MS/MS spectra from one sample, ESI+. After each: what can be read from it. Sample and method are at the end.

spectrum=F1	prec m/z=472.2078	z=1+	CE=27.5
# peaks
84.0814 / 79 "C5H10N+"
162.0913 / 251 "C10H12NO+"
165.0910 / 88 "C10H13O2+"
180.1018 / 224 "C10H14NO2+"
208.0968 / 516 "C11H14NO3+"
265.1181 / 999 "C13H17N2O4+"
289.1180 / 74 "C15H17N2O4+"
313.1181 / 72 "C17H17N2O4+"
454.1912 / 78
472.2037 / 349 "precursor"
Result: The ion is C24H30N3O7+.

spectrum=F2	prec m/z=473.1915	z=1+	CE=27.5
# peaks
72.0815 / 999 "C4H10N+"
98.0604 / 295 "C5H8NO+"
115.0868 / 313 "C5H11N2O+"
231.0650 / 250 "C13H11O4+"
286.0706 / 262 "C15H12NO5+"
328.1177 / 144 "C18H18NO5+"
339.0859 / 211 "C19H15O6+"
438.1546 / 203 "C24H24NO7+ (loss of H2O + NH3)"
455.1808 / 468 "C24H27N2O7+ (loss of H2O)"
473.1945 / 258 "precursor"
Result: Best ion formula, uncertain: C24H29N2O8+.

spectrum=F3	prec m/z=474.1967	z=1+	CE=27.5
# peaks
69.0342 / 143 "C4H5O+"
81.0341 / 187 "C5H5O+"
85.0290 / 203 "C4H5O2+"
97.0288 / 263 "C5H5O2+"
101.0237 / 230 "C4H5O3+"
109.0287 / 246 "C6H5O2+"
119.0341 / 999 "C4H7O4+"
127.0390 / 312 "C6H7O3+"
173.0445 / 137 "C7H9O5+"
195.1017 / 173 "C11H15O3+"
Result: Likely formula C21H28O11 ([M+NH4]+, ion C21H32NO11+).

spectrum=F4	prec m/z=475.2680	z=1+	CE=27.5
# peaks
55.0551 / 204 "C4H7+"
67.0550 / 252 "C5H7+"
79.0549 / 218 "C6H7+"
81.0705 / 225 "C6H9+"
91.0547 / 197 "C7H7+"
161.0597 / 191 "C10H9O2+"
383.2213 / 548 "C24H31O4+ (loss of C3H8O3)"
401.2324 / 220 "C24H33O5+ (loss of C3H6O2)"
457.2582 / 460 "C27H37O6+ (loss of H2O)"
475.2697 / 999 "precursor"
Result: The ion is C27H39O7+.

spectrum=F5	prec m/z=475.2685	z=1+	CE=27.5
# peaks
55.0551 / 202 "C4H7+"
67.0549 / 270 "C5H7+"
79.0548 / 221 "C6H7+"
81.0705 / 273 "C6H9+"
91.0547 / 200 "C7H7+"
93.0704 / 175 "C7H9+"
383.2212 / 528 "C24H31O4+ (loss of C3H8O3)"
401.2317 / 205 "C24H33O5+ (loss of C3H6O2)"
457.2572 / 519 "C27H37O6+ (loss of H2O)"
475.2673 / 999 "precursor"
Result: The ion is C27H39O7+.

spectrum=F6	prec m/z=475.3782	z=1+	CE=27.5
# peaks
81.0704 / 560 "C6H9+"
95.0861 / 999 "C7H11+"
107.0859 / 607 "C8H11+"
109.1017 / 627 "C8H13+"
119.0859 / 511 "C9H11+"
187.1483 / 450 "C14H19+"
191.1793 / 475 "C14H23+"
247.1688 / 562 "C16H23O2+"
439.3564 / 578 "C30H47O2+ (loss of 2 H2O)"
457.3686 / 518 "C30H49O3+ (loss of H2O)"
Result: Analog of Dipterocarpol (CC(C)=CCCC(C)(O)C1CCC2(C)C1CCC1C3(C)CCC(=O)C(C)(C)C3CCC12C); mass difference +31.9898, +O2. Likely C30H50O4, observed as [M+H]+. Reads as two more oxygens. The scaffold is a hypothesis.

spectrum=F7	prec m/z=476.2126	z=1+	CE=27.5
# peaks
69.0343 / 447 "C4H5O+"
85.0290 / 349 "C4H5O2+"
87.0447 / 242 "C4H7O2+"
97.0289 / 412 "C5H5O2+"
115.0392 / 548 "C5H7O3+"
124.0395 / 247
127.0391 / 999 "C6H7O3+"
133.0496 / 558 "C5H9O4+"
165.0911 / 302 "C10H13O2+"
268.0815 / 152 "C12H14NO6+"
Result: The ion is C21H34NO11+.

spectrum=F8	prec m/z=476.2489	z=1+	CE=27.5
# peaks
69.0706 / 57 "C5H9+"
85.0290 / 75 "C4H5O2+"
95.0860 / 56 "C7H11+"
105.0702 / 65 "C8H9+"
119.0857 / 266 "C9H11+"
127.0391 / 61 "C6H7O3+"
133.1012 / 237 "C10H13+"
147.1168 / 51 "C11H15+"
175.1481 / 999 "C13H19+"
193.1588 / 71 "C13H21O+"
Result: Likely formula C22H34O10 ([M+NH4]+, ion C22H38NO10+).

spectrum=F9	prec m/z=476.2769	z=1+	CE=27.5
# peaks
57.0344 / 63 "C3H5O+"
67.0550 / 242 "C5H7+"
79.0548 / 123 "C6H7+"
81.0705 / 210 "C6H9+"
91.0547 / 62 "C7H7+"
93.0703 / 130 "C7H9+"
95.0860 / 164 "C7H11+"
107.0859 / 60 "C8H11+"
304.2633 / 137 "C20H34NO+"
335.2577 / 999 "C21H35O3+"
Result: LPE 18:3, C23H42NO7P, [M+H]+; lysophosphatidylethanolamine by its class-specific fragments. Double-bond position and branching are not determined.

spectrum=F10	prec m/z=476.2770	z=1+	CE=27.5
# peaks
62.0608 / 367 "C2H8NO+"
67.0550 / 284 "C5H7+"
79.0549 / 177 "C6H7+"
81.0705 / 279 "C6H9+"
93.0704 / 226 "C7H9+"
95.0860 / 214 "C7H11+"
98.9846 / 112 "H4O4P+"
107.0858 / 112 "C8H11+"
304.2633 / 146 "C20H34NO+"
335.2578 / 999 "C21H35O3+"
Result: lysophosphatidylethanolamine; LPE 18:3; C23H42NO7P; [M+H]+.

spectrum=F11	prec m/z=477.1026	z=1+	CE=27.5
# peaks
151.0753 / 47 "C9H11O2+"
244.0365 / 80
255.0285 / 37
283.0234 / 344
287.0547 / 64 "C15H11O6+"
300.0262 / 111 "C15H8O7+•"
315.0494 / 999 "C16H11O7+"
Result: Likely formula C22H20O12 ([M+H]+, ion C22H21O12+).

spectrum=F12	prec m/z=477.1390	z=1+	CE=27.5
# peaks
81.0341 / 48 "C5H5O+"
81.0704 / 33
121.0286 / 55 "C7H5O2+"
151.0753 / 56 "C9H11O2+"
167.0705 / 45 "C9H11O3+"
211.0754 / 34
239.0700 / 42 "C15H11O3+"
267.0650 / 491 "C16H11O4+"
297.0755 / 999 "C17H13O5+"
459.1284 / 913 "C23H23O10+ (loss of H2O)"
Result: The ion is C23H25O11+.

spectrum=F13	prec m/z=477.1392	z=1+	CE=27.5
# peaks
81.0342 / 42 "C5H5O+"
81.0704 / 35
121.0287 / 58 "C7H5O2+"
151.0753 / 61 "C9H11O2+"
167.0706 / 45 "C9H11O3+"
211.0755 / 38
239.0702 / 44 "C15H11O3+"
267.0651 / 451 "C16H11O4+"
297.0756 / 999 "C17H13O5+"
459.1285 / 872 "C23H23O10+ (loss of H2O)"
Result: Likely formula C23H24O11 ([M+H]+, ion C23H25O11+).

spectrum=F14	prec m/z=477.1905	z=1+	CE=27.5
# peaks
85.0654 / 578 "C5H9O+"
339.0855 / 37 "C19H15O6+"
346.0834 / 30
361.1076 / 82 "C22H17O5+"
364.0939 / 40
375.1232 / 56 "C23H19O5+"
378.1108 / 56
379.1175 / 134 "C22H19O6+ (loss of C6H10O)"
393.1329 / 539 "C23H21O6+ (loss of C5H8O)"
477.1906 / 999 "precursor"
Result: Best ion formula, uncertain: C28H29O7+.

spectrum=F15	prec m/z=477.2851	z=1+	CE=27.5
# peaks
55.0551 / 545 "C4H7+"
67.0550 / 632 "C5H7+"
79.0549 / 519 "C6H7+"
81.0341 / 568 "C5H5O+"
81.0705 / 743 "C6H9+"
91.0547 / 489 "C7H7+"
93.0704 / 538 "C7H9+"
167.0703 / 999 "C9H11O3+"
385.2366 / 779 "C24H33O4+ (loss of C3H8O3)"
459.2697 / 780
Result: The ion is C27H41O7+.

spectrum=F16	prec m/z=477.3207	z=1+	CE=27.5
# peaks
67.0549 / 167 "C5H7+"
69.0707 / 144 "C5H9+"
81.0705 / 281 "C6H9+"
93.0704 / 160 "C7H9+"
95.0860 / 206 "C7H11+"
107.0858 / 100 "C8H11+"
109.1014 / 127 "C8H13+"
151.0751 / 110 "C9H11O2+"
167.0703 / 999 "C9H11O3+"
441.3003 / 193 "C28H41O4+ (loss of 2 H2O)"
Result: The ion is C28H45O6+.

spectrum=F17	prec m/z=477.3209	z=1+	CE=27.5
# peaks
67.0550 / 160 "C5H7+"
69.0706 / 166 "C5H9+"
81.0705 / 258 "C6H9+"
93.0704 / 196 "C7H9+"
95.0860 / 297 "C7H11+"
105.0702 / 137 "C8H9+"
109.1014 / 160 "C8H13+"
151.0755 / 171 "C9H11O2+"
167.0703 / 999 "C9H11O3+"
441.2987 / 242 "C28H41O4+ (loss of 2 H2O)"
Result: The ion is C28H45O6+.

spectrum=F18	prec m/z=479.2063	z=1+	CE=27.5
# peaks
134.0362 / 52
310.0471 / 63
318.0884 / 63
325.0703 / 86 "C18H13O6+"
333.1120 / 92 "C21H17O4+"
346.0834 / 162 "C21H14O5+•"
361.1066 / 447 "C22H17O5+"
364.0938 / 164 "C21H16O6+•"
379.1173 / 999 "C22H19O6+"
479.2063 / 742 "precursor"
Result: The ion is C28H31O7+.

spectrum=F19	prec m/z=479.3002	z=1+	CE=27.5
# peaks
67.0550 / 961 "C5H7+"
79.0548 / 559 "C6H7+"
81.0705 / 999 "C6H9+"
91.0547 / 649 "C7H7+"
93.0703 / 788 "C7H9+"
95.0861 / 713 "C7H11+"
105.0702 / 678 "C8H9+"
167.0702 / 490 "C9H11O3+"
461.2858 / 590
479.2985 / 958 "precursor"
Result: The ion is C27H43O7+.

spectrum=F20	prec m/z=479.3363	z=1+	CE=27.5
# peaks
69.0706 / 126 "C5H9+"
81.0705 / 213 "C6H9+"
95.0860 / 158 "C7H11+"
189.0909 / 125 "C12H13O2+"
195.0651 / 203 "C10H11O4+"
223.0962 / 139 "C12H15O4+"
237.1120 / 191 "C13H17O4+"
249.1120 / 131 "C14H17O4+"
461.3260 / 999 "C28H45O5+ (loss of H2O)"
479.3371 / 392 "precursor"
Result: The ion is C28H47O6+.

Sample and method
Study organism: Ormosia hosiei
Instrument: Q Exactive
Dataset: Reference metabolome of Ormosia hosiei, several tissues, redundant spectra removed
